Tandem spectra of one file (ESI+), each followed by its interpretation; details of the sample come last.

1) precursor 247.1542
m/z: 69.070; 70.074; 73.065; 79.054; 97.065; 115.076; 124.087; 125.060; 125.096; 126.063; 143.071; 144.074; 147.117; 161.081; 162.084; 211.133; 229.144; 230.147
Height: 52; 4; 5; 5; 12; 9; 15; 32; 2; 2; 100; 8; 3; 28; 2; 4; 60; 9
annotation: C5H9+; -; C4H9O+; C6H7+; C6H9O+; C6H11O2+; -; C7H9O2+; -; -; C7H11O3+; -; -; C7H13O4+ (loss of C5H10O); -; -; C12H21O4+ (loss of H2O); -
Interpretation: C12H23O5+; most likely C12H22O5 as [M+H]+. No structure assigned. Confidence 0.99. It comes off at 3.3 min.
Possible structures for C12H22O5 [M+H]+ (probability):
  CC(C)(CO)COC(=O)CCCCCC(=O)O (in silico): 15%
  7-(5-hydroxypentoxy)-7-oxoheptanoic acid, O=C(O)CCCCCC(=O)OCCCCCO: 14%
  none of these: 71%

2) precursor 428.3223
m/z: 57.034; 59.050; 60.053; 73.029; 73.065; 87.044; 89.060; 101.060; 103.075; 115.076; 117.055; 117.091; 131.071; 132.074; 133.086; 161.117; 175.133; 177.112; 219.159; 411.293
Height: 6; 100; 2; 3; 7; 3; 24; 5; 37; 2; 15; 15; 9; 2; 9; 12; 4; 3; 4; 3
annotation: C3H5O+; C3H7O+; -; -; C4H9O+; -; C4H9O2+; C5H9O2+; C5H11O2+; -; C5H9O3+; C6H13O2+; C6H11O3+; -; C6H13O3+; C8H17O3+; -; -; C11H23O4+; -
Interpretation: C20H46NO8+; most likely C20H42O8 as [M+NH4]+. No structure assigned. Class: Organooxygen compounds. Confidence 0.93. It comes off at 3.4 min.
Possible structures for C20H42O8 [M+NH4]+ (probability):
  CC(O)COC(C)COC(C)COC(C)COC(C)COC(C)COCCO (in silico): 13%
  CC(CO)OCC(C)OCC(C)OCC(C)OCC(C)OCC(C)OCCO (in silico): 4%
  none of these: 83%

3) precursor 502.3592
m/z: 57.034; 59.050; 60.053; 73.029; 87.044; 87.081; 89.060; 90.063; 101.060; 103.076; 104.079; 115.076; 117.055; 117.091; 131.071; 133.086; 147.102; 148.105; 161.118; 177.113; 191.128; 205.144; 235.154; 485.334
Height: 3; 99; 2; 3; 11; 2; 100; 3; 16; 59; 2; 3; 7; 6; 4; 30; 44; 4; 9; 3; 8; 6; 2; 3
annotation: -; C3H7O+; -; -; C4H7O2+; -; C4H9O2+; -; C5H9O2+; C5H11O2+; -; -; C5H9O3+; C6H13O2+; -; C6H13O3+; C7H15O3+; -; C8H17O3+; -; C9H19O4+; C10H21O4+; -; -
Interpretation: C23H52NO10+; most likely C23H48O10 as [M+NH4]+. No structure assigned. Class: Organooxygen compounds. Confidence 0.97. It comes off at 3.3 min.
Possible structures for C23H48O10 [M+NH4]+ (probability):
  CCCCOCCOCCOCCOCCOCCOCCOCCOCCOCCOC: 20%
  none of these: 80%

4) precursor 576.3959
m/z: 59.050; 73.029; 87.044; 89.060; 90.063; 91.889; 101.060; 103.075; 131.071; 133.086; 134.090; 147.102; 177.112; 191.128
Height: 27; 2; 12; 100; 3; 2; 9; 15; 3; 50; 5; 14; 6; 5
annotation: C3H7O+; -; C4H7O2+; C4H9O2+; -; -; C5H9O2+; C5H11O2+; -; C6H13O3+; -; C7H15O3+; C8H17O4+; C9H19O4+
Interpretation: C26H58NO12+; most likely C26H54O12 as [M+NH4]+. No structure assigned. Class: Organooxygen compounds. Confidence 0.98. It comes off at 3.2 min.
Possible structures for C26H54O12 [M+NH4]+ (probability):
  COCCOCCOCCOCCOCCOCCOCCOCCOCCOCCOCCOC(C)C: 21%
  CCCOCCOCCOCCOCCOCCOCCOCCOCCOCCOCCOCCOC: 9%
  CCCOCCOCCOCCOCC(COCCOCCOCCOC)OCCOCCOCCOC: 4%
  none of these: 66%

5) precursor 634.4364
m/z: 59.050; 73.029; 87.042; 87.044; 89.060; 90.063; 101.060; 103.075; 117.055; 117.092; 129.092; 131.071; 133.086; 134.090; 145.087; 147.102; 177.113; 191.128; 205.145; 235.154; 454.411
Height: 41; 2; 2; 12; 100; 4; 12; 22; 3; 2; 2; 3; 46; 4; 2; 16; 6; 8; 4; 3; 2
annotation: C3H7O+; -; -; C4H7O2+; C4H9O2+; -; C5H9O2+; C5H11O2+; -; -; -; -; C6H13O3+; -; -; C7H15O3+; C8H17O4+; C9H19O4+; -; -; -
Interpretation: C29H64NO13+; most likely C29H60O13 as [M+NH4]+. No structure assigned. Class: Organooxygen compounds. Confidence 0.93. It comes off at 3.4 min.

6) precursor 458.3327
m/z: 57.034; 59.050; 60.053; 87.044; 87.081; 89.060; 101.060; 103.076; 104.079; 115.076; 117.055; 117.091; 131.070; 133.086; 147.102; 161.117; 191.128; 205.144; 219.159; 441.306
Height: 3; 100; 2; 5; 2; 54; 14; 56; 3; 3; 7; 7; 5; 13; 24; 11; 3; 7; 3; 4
annotation: -; C3H7O+; -; C4H7O2+; -; C4H9O2+; C5H9O2+; C5H11O2+; -; -; C5H9O3+; C6H13O2+; C6H11O3+; C6H13O3+; C7H15O3+; C8H17O3+; -; C10H21O4+; -; C21H45O9+ (loss of NH3)
Interpretation: C21H48NO9+; most likely C21H44O9 as [M+NH4]+. No structure assigned. Class: Organooxygen compounds. Confidence 0.96. It comes off at 3.2 min.
Possible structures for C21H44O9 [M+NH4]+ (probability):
  CCCCOCCOCCOCCOCCOCCOCCOCCOCCOC: 17%
  none of these: 83%

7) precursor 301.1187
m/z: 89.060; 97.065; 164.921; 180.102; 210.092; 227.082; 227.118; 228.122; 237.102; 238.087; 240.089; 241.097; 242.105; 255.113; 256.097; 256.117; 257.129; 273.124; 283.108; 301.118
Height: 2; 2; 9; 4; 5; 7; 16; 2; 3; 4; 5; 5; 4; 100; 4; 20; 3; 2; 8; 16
annotation: -; -; -; C10H14NO2+; C14H12NO+ (loss of C2H5NO3); C13H11N2O2+ (loss of C3H6O2); C14H15N2O+ (loss of C2H2O3); -; -; -; -; C14H13N2O2+ (loss of C2H4O2); -; C15H15N2O2+ (loss of CH2O2); -; -; -; -; C16H15N2O3+ (loss of H2O); C16H17N2O4+ precursor
Interpretation: Ion formula C16H17N2O4+; adduct and structure open. Confidence 1.00. It comes off at 3.2 min.

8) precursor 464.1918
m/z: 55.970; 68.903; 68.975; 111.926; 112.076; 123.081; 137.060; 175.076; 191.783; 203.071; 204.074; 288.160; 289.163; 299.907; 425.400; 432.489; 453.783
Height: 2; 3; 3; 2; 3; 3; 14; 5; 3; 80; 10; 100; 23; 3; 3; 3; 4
annotation: -; -; -; -; -; -; C8H9O2+; C11H11O2+; -; C12H11O3+; -; C17H22NO3+; -; -; -; -; -
Interpretation: C23H30NO9+; most likely C23H29NO9 as [M+H]+. No structure assigned. Class: Organooxygen compounds. Confidence 0.96. It comes off at 3.4 min.
Possible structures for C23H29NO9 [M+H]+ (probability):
  COc1cc(C=CC=CC(=O)N2CCCCC2)ccc1OC1OC(C(=O)O)C(O)C(O)C1O (in silico): 21%
  COc1ccc(C=CC=CC(=O)N2CCCCC2)cc1OC1OC(C(=O)O)C(O)C(O)C1O (in silico): 3%
  none of these: 76%

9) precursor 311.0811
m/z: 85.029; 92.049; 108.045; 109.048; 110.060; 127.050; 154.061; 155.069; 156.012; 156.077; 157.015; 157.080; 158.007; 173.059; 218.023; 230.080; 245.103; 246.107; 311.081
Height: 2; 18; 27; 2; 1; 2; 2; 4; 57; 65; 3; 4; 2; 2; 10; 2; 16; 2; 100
annotation: -; C6H6N+; C6H6NO+; -; C6H8NO+; C5H7N2O2+; C6H8N3O2+; -; C6H6NO2S+; C6H10N3O2+; -; -; -; -; C6H8N3O4S+ (loss of C6H7N); -; C12H13N4O2+ (loss of H2O2S); -; C12H15N4O4S+ precursor
Interpretation: Level 2: Sulfadimethoxine | C12H14N4O4S | [M+H]+ | COc1cc(NS(=O)(=O)c2ccc(N)cc2)nc(OC)n1 Ambiguous: Sulfadoxine (COc1ncnc(NS(=O)(=O)c2ccc(N)cc2)c1OC) fits too. Compound class: Benzenoids > Benzene and substituted derivatives. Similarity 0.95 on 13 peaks. It comes off at 3.4 min.

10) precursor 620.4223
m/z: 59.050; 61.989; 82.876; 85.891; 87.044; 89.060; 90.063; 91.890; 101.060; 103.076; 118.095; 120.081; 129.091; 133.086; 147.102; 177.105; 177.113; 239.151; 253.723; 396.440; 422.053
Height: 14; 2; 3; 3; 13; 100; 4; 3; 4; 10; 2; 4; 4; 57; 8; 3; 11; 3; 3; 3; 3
annotation: C3H7O+; -; -; -; C4H7O2+; C4H9O2+; -; -; -; C5H11O2+; -; -; C7H13O2+; C6H13O3+; C7H15O3+; -; C8H17O4+; -; -; -; -
Interpretation: C28H62NO13+; most likely C28H58O13 as [M+NH4]+. No structure assigned. Class: Organooxygen compounds. Confidence 0.94. It comes off at 3.3 min.

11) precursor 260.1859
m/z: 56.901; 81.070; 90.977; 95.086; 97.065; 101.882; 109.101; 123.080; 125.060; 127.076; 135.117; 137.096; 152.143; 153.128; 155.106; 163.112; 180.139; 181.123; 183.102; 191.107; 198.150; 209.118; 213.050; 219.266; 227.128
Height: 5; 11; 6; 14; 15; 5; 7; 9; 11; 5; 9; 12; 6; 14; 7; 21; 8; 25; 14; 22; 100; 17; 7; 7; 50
annotation: -; C6H9+; -; C7H11+; C6H9O+; -; C8H13+; C8H11O+; C7H9O2+; C7H11O2+; C10H15+; C9H13O+; C10H18N+; C10H17O+; C9H15O2+; C11H15O+ (loss of C2H11NO3); C11H18NO+ (loss of C2H8O3); C11H17O2+ (loss of C2H9NO2); C10H15O3+ (loss of C3H11NO); -; C11H20NO2+ (loss of C2H6O2); -; -; -; -
Interpretation: Ion formula C13H26NO4+; adduct and structure open. Confidence 0.99. It comes off at 3.2 min.

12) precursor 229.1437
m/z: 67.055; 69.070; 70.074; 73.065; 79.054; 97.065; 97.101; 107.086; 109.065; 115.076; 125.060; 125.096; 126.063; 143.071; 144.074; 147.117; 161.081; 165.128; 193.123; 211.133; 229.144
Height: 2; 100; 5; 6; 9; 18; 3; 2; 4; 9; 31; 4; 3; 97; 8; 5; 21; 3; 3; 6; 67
annotation: -; C5H9+; -; C4H9O+; C6H7+; C6H9O+; -; -; C7H9O+; C6H11O2+; C7H9O2+; -; -; C7H11O3+ (loss of C5H10O); -; C11H15+ (loss of CH6O4); C7H13O4+ (loss of C5H8); -; -; C12H19O3+ (loss of H2O); C12H21O4+ precursor
Interpretation: Ion formula C12H21O4+; adduct and structure open. Confidence 1.00. It comes off at 3.3 min.

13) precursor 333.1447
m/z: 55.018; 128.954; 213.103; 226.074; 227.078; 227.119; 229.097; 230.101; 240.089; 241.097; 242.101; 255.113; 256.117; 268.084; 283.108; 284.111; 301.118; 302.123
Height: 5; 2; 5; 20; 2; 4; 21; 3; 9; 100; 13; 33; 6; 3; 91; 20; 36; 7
annotation: C3H3O+; -; C13H13N2O+; C13H10N2O2+•; -; -; C13H13N2O2+; -; -; C14H13N2O2+ (loss of C3H8O3); -; C15H15N2O2+ (loss of C2H6O3); -; -; C16H15N2O3+ (loss of CH6O2); -; C16H17N2O4+ (loss of CH4O); -
Interpretation: C17H21N2O5+; most likely C17H20N2O5 as [M+H]+. No structure assigned. Confidence 0.97. It comes off at 3.2 min.

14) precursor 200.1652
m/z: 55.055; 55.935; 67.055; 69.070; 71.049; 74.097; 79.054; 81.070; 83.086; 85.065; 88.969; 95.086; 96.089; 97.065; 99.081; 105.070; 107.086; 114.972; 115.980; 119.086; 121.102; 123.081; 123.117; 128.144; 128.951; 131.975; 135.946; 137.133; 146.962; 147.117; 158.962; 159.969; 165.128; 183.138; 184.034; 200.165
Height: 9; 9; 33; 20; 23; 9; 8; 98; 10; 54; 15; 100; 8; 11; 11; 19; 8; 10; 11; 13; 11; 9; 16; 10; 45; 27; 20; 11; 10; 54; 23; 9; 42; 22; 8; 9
annotation: C4H7+; -; C5H7+; C5H9+; C4H7O+; -; C6H7+; C6H9+; C6H11+; C5H9O+; -; C7H11+; -; C6H9O+; C6H11O+; C8H9+ (loss of C3H13NO2); C8H11+ (loss of C3H11NO2); -; -; C9H11+ (loss of C2H11NO2); C9H13+ (loss of C2H9NO2); C8H11O+ (loss of C3H11NO); C9H15+ (loss of C2H7NO2); -; -; -; -; C10H17+ (loss of CH5NO2); -; C11H15+ (loss of 2 H2O + NH3); -; -; C11H17O+ (loss of H2O + NH3); C11H19O2+ (loss of NH3); -; C11H22NO2+ precursor
Interpretation: Ion formula C11H22NO2+; adduct and structure open. Confidence 0.96. It comes off at 3.4 min.

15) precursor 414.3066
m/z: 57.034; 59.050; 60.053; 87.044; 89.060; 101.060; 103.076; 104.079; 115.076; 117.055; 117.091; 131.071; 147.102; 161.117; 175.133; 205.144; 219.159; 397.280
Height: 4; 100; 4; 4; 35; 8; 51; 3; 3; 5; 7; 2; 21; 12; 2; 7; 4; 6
annotation: -; C3H7O+; -; -; C4H9O2+; C5H9O2+; C5H11O2+; -; -; C5H9O3+; C6H13O2+; -; C7H15O3+; C8H17O3+; -; C10H21O4+; -; C19H41O8+ (loss of NH3)
Interpretation: C19H44NO8+; most likely C19H40O8 as [M+NH4]+. No structure assigned. Class: Organooxygen compounds. Confidence 0.96. It comes off at 3.2 min.
Possible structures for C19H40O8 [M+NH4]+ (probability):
  CC(CO)OCC(C)OCC(C)OCC(C)OCC(C)OCCOCCO (in silico): 8%
  CC(O)COC(C)COC(C)COC(C)COC(C)COCCOCCO (in silico): 3%
  none of these: 89%

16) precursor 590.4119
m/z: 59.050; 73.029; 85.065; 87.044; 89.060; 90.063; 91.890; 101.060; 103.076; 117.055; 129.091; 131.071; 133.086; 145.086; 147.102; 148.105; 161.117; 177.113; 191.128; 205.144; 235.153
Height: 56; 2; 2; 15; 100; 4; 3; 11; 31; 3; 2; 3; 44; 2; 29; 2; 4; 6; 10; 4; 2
annotation: C3H7O+; -; -; C4H7O2+; C4H9O2+; -; -; C5H9O2+; C5H11O2+; -; -; -; C6H13O3+; -; C7H15O3+; -; C8H17O3+; C8H17O4+; C9H19O4+; -; -
Interpretation: C27H60NO12+; most likely C27H56O12 as [M+NH4]+. No structure assigned. Class: Organooxygen compounds. Confidence 0.96. It comes off at 3.4 min.

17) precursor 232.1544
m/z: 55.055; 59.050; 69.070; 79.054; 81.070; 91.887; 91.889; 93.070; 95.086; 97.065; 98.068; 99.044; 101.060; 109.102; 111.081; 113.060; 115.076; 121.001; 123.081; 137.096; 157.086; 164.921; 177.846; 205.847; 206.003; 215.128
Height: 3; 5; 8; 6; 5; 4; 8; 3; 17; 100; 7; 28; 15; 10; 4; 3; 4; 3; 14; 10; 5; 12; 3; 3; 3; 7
annotation: -; C3H7O+; C5H9+; C6H7+; C6H9+; -; -; -; C7H11+; C6H9O+; -; C5H7O2+; C5H9O2+; C8H13+; C7H11O+; -; -; -; C8H11O+; C9H13O+ (loss of C2H9NO3); C8H13O3+ (loss of C3H9NO); -; -; -; -; C11H19O4+ (loss of NH3)
Interpretation: Ion formula C11H22NO4+; adduct and structure open. Confidence 1.00. It comes off at 3.2 min.

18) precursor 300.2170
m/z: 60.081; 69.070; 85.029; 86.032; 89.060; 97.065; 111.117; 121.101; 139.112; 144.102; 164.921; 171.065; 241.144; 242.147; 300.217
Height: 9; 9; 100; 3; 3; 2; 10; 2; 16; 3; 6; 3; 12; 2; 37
annotation: C3H10N+; C5H9+; C4H5O2+; -; -; -; C8H15+; -; C9H15O+; -; -; -; C13H21O4+ (loss of C3H9N); -; C16H30NO4+ precursor
Interpretation: Level 3: CAR 9:1 | C16H29NO4 | [M+H]+. It comes off at 3.4 min.

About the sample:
Species: Homo sapiens
Acquired on: Q Exactive
Study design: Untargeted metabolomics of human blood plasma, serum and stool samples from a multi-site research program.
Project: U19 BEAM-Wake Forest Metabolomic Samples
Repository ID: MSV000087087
